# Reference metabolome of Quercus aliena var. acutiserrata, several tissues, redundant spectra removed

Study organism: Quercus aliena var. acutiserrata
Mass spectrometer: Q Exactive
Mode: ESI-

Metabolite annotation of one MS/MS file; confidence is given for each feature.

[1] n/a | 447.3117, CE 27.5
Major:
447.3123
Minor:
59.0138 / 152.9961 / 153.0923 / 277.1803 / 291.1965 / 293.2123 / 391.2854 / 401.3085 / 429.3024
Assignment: Ion formula C27H43O5-; adduct and structure open.
Assigned peaks: 59.0138 = C2H3O2- | 153.0923 = C9H13O2- | 277.1803 = C17H25O3- | 291.1965 = C18H27O3- | 293.2123 = C18H29O3- | 391.2854 = C24H39O4- | 429.3024 = C27H41O4- | 447.3123 = C27H43O5- (precursor)

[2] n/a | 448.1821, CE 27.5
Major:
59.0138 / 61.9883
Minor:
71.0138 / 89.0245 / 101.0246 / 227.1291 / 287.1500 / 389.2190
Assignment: Level 4: C19H30NO11-.
Assigned peaks: 59.0138 = C2H3O2- | 287.1500 = C14H23O6-

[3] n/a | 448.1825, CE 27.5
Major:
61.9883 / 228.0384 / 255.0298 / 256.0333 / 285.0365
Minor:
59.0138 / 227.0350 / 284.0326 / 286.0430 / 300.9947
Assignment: Unassigned.

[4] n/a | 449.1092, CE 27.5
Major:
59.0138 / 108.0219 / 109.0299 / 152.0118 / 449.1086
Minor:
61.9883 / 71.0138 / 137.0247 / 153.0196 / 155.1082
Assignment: Ion formula C21H21O11-; adduct and structure open.
Assigned peaks: 59.0138 = C2H3O2- | 71.0138 = C3H3O2- | 108.0219 = C6H4O2-• | 109.0299 = C6H5O2- | 137.0247 = C7H5O3- | 152.0118 = C7H4O4-• | 153.0196 = C7H5O4- | 155.1082 = C9H15O2- | 449.1086 = C21H21O11- (precursor)

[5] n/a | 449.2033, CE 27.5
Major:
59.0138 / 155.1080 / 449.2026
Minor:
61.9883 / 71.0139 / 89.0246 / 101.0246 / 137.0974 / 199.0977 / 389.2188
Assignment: Ion formula C20H33O11-; adduct and structure open.
Assigned peaks: 59.0138 = C2H3O2- | 71.0139 = C3H3O2- | 89.0246 = C3H5O3- | 101.0246 = C4H5O3- | 137.0974 = C9H13O- | 155.1080 = C9H15O2- | 199.0977 = C10H15O4- | 449.2026 = C20H33O11- (precursor)

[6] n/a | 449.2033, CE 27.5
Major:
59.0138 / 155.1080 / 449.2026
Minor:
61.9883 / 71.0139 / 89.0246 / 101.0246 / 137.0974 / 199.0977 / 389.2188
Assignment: Ion formula C20H33O11-; adduct and structure open.
Assigned peaks: 59.0138 = C2H3O2- | 71.0139 = C3H3O2- | 89.0246 = C3H5O3- | 101.0246 = C4H5O3- | 137.0974 = C9H13O- | 155.1080 = C9H15O2- | 199.0977 = C10H15O4- | 449.2026 = C20H33O11- (precursor)

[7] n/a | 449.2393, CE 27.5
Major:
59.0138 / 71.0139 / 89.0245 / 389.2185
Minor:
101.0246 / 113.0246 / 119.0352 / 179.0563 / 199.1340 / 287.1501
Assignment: Ion formula C21H37O10-; adduct and structure open.
Assigned peaks: 59.0138 = C2H3O2- | 71.0139 = C3H3O2- | 89.0245 = C3H5O3- | 101.0246 = C4H5O3- | 113.0246 = C5H5O3- | 119.0352 = C4H7O4- | 179.0563 = C6H11O6- | 199.1340 = C11H19O3- | 287.1501 = C14H23O6- | 389.2185 = C19H33O8-

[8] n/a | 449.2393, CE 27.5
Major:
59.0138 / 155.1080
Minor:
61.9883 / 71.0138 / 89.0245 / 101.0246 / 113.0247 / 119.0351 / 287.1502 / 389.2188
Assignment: Ion formula C21H37O10-; adduct and structure open.
Assigned peaks: 59.0138 = C2H3O2- | 71.0138 = C3H3O2- | 89.0245 = C3H5O3- | 101.0246 = C4H5O3- | 113.0247 = C5H5O3- | 119.0351 = C4H7O4- | 155.1080 = C9H15O2- | 287.1502 = C14H23O6- | 389.2188 = C19H33O8-

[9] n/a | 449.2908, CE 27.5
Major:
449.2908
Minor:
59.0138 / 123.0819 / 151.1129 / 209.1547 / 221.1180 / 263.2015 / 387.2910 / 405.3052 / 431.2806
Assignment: Ion formula C26H41O6-; adduct and structure open.
Assigned peaks: 59.0138 = C2H3O2- | 123.0819 = C8H11O- | 151.1129 = C10H15O- | 209.1547 = C13H21O2- | 221.1180 = C13H17O3- | 263.2015 = C17H27O2- | 387.2910 = C25H39O3- | 431.2806 = C26H39O5- | 449.2908 = C26H41O6- (precursor)

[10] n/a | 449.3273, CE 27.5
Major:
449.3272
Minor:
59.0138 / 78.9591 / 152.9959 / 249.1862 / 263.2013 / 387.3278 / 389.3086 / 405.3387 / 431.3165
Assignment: Ion formula C27H45O5-; adduct and structure open.
Assigned peaks: 59.0138 = C2H3O2- | 249.1862 = C16H25O2- | 263.2013 = C17H27O2- | 387.3278 = C26H43O2- | 405.3387 = C26H45O3- | 431.3165 = C27H43O4- | 449.3272 = C27H45O5- (precursor)

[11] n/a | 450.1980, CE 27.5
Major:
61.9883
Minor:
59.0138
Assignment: Formula only (level 4): ion C19H32NO11-; adduct uncertain.

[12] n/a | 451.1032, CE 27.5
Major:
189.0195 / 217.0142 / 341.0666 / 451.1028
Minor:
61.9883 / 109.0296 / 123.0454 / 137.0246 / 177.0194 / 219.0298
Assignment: Ion formula C24H19O9-; adduct and structure open. Likely class: Flavonoids.
Assigned peaks: 109.0296 = C6H5O2- | 123.0454 = C7H7O2- | 137.0246 = C7H5O3- | 177.0194 = C9H5O4- | 219.0298 = C11H7O5- | 341.0666 = C18H13O7- | 451.1028 = C24H19O9- (precursor)
